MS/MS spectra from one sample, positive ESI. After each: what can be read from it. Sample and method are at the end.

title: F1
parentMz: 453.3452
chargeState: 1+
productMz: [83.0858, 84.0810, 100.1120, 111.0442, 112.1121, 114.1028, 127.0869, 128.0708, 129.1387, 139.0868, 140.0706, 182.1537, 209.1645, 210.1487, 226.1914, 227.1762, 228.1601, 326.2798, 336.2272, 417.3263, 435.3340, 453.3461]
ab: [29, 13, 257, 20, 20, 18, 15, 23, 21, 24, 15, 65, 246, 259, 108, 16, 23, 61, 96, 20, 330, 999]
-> The ion is C24H45N4O4+. Estimated probability 1.00. RT = 162 s.
Peak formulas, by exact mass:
  m/z 83.0858 C6H11+
  m/z 100.1120 C6H14N+
  m/z 111.0442 C6H7O2+
  m/z 112.1121 C7H14N+
  m/z 114.1028 C5H12N3+
  m/z 127.0869 C6H11N2O+
  m/z 128.0708 C6H10NO2+
  m/z 129.1387 C7H17N2+
  m/z 139.0868 C7H11N2O+
  m/z 140.0706 C7H10NO2+
  m/z 182.1537 C11H20NO+
  m/z 209.1645 C12H21N2O+
  m/z 210.1487 C12H20NO2+
  m/z 226.1914 C12H24N3O+
  m/z 227.1762 C12H23N2O2+
  m/z 228.1601 C12H22NO3+
  m/z 326.2798 C18H36N3O2+
  m/z 336.2272 C18H30N3O3+
  m/z 435.3340 C24H43N4O3+
  m/z 453.3461 precursor

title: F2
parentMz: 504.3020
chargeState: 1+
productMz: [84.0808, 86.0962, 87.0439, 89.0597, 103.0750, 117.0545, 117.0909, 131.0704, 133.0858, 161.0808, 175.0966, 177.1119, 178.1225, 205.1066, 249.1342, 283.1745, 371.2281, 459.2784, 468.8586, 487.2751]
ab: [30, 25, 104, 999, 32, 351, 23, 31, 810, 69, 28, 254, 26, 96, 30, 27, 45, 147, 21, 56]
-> Likely formula C21H42O12 ([M+NH4]+, ion C21H46NO12+). Class: Carboxylic acids and derivatives. Estimated probability 0.98. RT = 163 s.
Ranked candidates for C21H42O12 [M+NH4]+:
  O=C(O)CCOCCOCCOCCOCCOCCOCCOCCOCCOCCO, p=15%
  COC(=O)COCCOCCOCCOCCOCCOCCOCCOCCOCCO, p=7%
  something else, p=78%
Peak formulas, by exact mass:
  m/z 87.0439 C4H7O2+
  m/z 89.0597 C4H9O2+
  m/z 117.0545 C5H9O3+
  m/z 133.0858 C6H13O3+
  m/z 161.0808 C7H13O4+
  m/z 177.1119 C8H17O4+
  m/z 205.1066 C9H17O5+
  m/z 371.2281 C16H35O9+
  m/z 459.2784 C20H43O11+
  m/z 487.2751 C21H43O12+

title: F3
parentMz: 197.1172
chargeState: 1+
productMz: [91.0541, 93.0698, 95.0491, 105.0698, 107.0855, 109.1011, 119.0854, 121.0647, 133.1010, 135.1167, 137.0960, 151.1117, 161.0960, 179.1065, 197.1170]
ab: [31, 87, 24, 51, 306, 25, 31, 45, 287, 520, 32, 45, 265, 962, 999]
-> Neutral formula C11H16O3 ([M+H]+); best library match Loliolide, SMILES CC1(C)CC(O)CC2(C)OC(=O)C=C12. RT = 165 s.
Peak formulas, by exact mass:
  m/z 91.0541 C7H7+
  m/z 93.0698 C7H9+
  m/z 95.0491 C6H7O+
  m/z 105.0698 C8H9+
  m/z 107.0855 C8H11+
  m/z 109.1011 C8H13+
  m/z 119.0854 C9H11+
  m/z 121.0647 C8H9O+
  m/z 133.1010 C10H13+
  m/z 135.1167 C10H15+
  m/z 137.0960 C9H13O+
  m/z 151.1117 C10H15O+
  m/z 161.0960 C11H13O+
  m/z 179.1065 C11H15O2+
  m/z 197.1170 precursor

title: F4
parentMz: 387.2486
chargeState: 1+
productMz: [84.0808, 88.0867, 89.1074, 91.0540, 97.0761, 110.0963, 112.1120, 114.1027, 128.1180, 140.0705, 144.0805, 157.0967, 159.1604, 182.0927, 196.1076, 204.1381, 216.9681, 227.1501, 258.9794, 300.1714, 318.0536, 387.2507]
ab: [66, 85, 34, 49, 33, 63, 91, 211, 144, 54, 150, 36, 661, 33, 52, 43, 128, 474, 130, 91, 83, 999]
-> Likely formula C20H30N6O2 ([M+H]+, ion C20H31N6O2+). Estimated probability 0.91. RT = 166 s.
Peak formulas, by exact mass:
  m/z 84.0808 C5H10N+
  m/z 88.0867 C3H10N3+
  m/z 89.1074 C4H13N2+
  m/z 91.0540 C7H7+
  m/z 97.0761 C5H9N2+
  m/z 110.0963 C7H12N+
  m/z 112.1120 C7H14N+
  m/z 114.1027 C5H12N3+
  m/z 128.1180 C6H14N3+
  m/z 140.0705 C7H10NO2+
  m/z 144.0805 C10H10N+
  m/z 157.0967 C7H13N2O2+
  m/z 159.1604 C7H19N4+
  m/z 182.0927 C8H12N3O2+
  m/z 196.1076 C9H14N3O2+
  m/z 204.1381 C13H18NO+
  m/z 227.1501 C10H19N4O2+
  m/z 300.1714 C17H22N3O2+
  m/z 387.2507 precursor

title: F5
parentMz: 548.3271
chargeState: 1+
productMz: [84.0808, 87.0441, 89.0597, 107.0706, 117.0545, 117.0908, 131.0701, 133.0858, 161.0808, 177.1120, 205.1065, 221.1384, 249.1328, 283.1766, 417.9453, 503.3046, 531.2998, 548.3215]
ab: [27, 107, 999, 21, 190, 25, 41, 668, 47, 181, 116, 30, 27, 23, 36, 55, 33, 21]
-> Likely formula C23H46O13 ([M+NH4]+, ion C23H50NO13+). Class: Carboxylic acids and derivatives. Estimated probability 0.98. RT = 166 s.
Ranked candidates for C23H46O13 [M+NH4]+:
  O=C(O)CCOCCOCCOCCOCCOCCOCCOCCOCCOCCOCCO, p=20%
  COC(=O)COCCOCCOCCOCCOCCOCCOCCOCCOCCOCCO, p=12%
  O=COCCOCCOCCOCCOCCOCCOCCOCCOCCOCCOCCO (in silico), p=11%
  something else, p=57%
Peak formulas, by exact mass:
  m/z 87.0441 C4H7O2+
  m/z 89.0597 C4H9O2+
  m/z 117.0545 C5H9O3+
  m/z 131.0701 C6H11O3+
  m/z 133.0858 C6H13O3+
  m/z 161.0808 C7H13O4+
  m/z 177.1120 C8H17O4+
  m/z 205.1065 C9H17O5+
  m/z 503.3046 C22H47O12+
  m/z 548.3215 precursor

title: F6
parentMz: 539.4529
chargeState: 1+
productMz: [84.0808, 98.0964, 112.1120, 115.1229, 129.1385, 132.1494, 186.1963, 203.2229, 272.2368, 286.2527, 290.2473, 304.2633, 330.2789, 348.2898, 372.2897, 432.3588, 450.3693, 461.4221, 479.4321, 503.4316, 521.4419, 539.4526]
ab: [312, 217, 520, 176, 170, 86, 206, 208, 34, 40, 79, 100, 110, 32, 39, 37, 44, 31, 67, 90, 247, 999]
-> The ion is C30H59N4O4+. Estimated probability 0.99. RT = 166 s.
Peak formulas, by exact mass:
  m/z 84.0808 C5H10N+
  m/z 98.0964 C6H12N+
  m/z 112.1120 C7H14N+
  m/z 115.1229 C6H15N2+
  m/z 129.1385 C7H17N2+
  m/z 132.1494 C6H18N3+
  m/z 186.1963 C10H24N3+
  m/z 203.2229 C10H27N4+
  m/z 272.2368 C19H30N+
  m/z 286.2527 C20H32N+
  m/z 290.2473 C19H32NO+
  m/z 304.2633 C20H34NO+
  m/z 348.2898 C22H38NO2+
  m/z 450.3693 C26H48N3O3+
  m/z 461.4221 C28H53N4O+
  m/z 479.4321 C28H55N4O2+
  m/z 503.4316 C30H55N4O2+
  m/z 521.4419 C30H57N4O3+
  m/z 539.4526 precursor

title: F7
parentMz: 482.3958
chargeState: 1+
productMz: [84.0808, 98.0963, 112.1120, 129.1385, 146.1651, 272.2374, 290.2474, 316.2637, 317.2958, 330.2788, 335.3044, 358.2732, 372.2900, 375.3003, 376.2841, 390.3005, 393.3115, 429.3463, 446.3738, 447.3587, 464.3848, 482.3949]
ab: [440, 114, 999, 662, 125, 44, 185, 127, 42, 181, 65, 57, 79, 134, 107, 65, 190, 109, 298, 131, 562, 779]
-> Ion C27H52N3O4+; neutral C27H51N3O4, RDBE 4; structure open. RT = 168 s.
Peak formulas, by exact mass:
  m/z 84.0808 C5H10N+
  m/z 98.0963 C6H12N+
  m/z 112.1120 C7H14N+
  m/z 129.1385 C7H17N2+
  m/z 146.1651 C7H20N3+
  m/z 290.2474 C19H32NO+
  m/z 317.2958 C21H37N2+
  m/z 335.3044 C21H39N2O+
  m/z 372.2900 C24H38NO2+
  m/z 390.3005 C24H40NO3+
  m/z 393.3115 C23H41N2O3+
  m/z 429.3463 C27H45N2O2+
  m/z 446.3738 C27H48N3O2+
  m/z 447.3587 C27H47N2O3+
  m/z 464.3848 C27H50N3O3+
  m/z 482.3949 precursor

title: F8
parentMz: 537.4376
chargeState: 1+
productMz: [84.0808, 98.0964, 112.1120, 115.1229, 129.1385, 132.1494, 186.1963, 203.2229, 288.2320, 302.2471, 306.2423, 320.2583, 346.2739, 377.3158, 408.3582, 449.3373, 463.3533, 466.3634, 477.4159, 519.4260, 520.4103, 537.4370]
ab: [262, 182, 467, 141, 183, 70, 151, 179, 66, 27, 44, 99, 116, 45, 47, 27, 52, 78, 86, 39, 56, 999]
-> Likely formula C30H56N4O4 ([M+H]+, ion C30H57N4O4+). Estimated probability 0.95. RT = 170 s.
Peak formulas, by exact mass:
  m/z 84.0808 C5H10N+
  m/z 98.0964 C6H12N+
  m/z 112.1120 C7H14N+
  m/z 115.1229 C6H15N2+
  m/z 129.1385 C7H17N2+
  m/z 132.1494 C6H18N3+
  m/z 186.1963 C10H24N3+
  m/z 203.2229 C10H27N4+
  m/z 288.2320 C19H30NO+
  m/z 302.2471 C20H32NO+
  m/z 306.2423 C19H32NO2+
  m/z 320.2583 C20H34NO2+
  m/z 346.2739 C22H36NO2+
  m/z 377.3158 C23H41N2O2+
  m/z 408.3582 C24H46N3O2+
  m/z 449.3373 C26H45N2O4+
  m/z 463.3533 C27H47N2O4+
  m/z 466.3634 C26H48N3O4+
  m/z 477.4159 C28H53N4O2+
  m/z 519.4260 C30H55N4O3+
  m/z 520.4103 C30H54N3O4+
  m/z 537.4370 precursor

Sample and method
Organism: Tunicata
MS platform: Q Exactive
Preparation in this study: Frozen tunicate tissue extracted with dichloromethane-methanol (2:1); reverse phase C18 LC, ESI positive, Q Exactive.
Material: tunicate tissue
Extract: dichloromethane-methanol (2:1)
Method: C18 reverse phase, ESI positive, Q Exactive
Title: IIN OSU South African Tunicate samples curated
